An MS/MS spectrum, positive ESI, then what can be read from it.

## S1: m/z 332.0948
314.084;100 = C11H17NNaO8+ (H2O lost)
332.095;83 = C11H19NNaO9+ (precursor)
70.064;20 = C4H8N+
296.073;15
272.074;15 = C9H15NNaO7+ (C2H4O2 lost)
315.087;14
84.080;14 = C5H10N+
226.068;13 = C8H13NNaO5+
129.102;12
143.031;11 = C4H8NaO4+
211.057;10 = C8H12NaO5+
72.080;9 = C4H10N+
252.084;8 = C10H15NNaO5+ (CH4O4 lost)
176.032;7
Result: Ion formula C11H19NNaO9+; adduct and structure open. Observed at 19 s.

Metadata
Source: Mus musculus
Mass spectrometer: Q Exactive
Material: feces
Method: C18 UHPLC, Q Exactive, positive mode
Strain: C57BL/6N
Data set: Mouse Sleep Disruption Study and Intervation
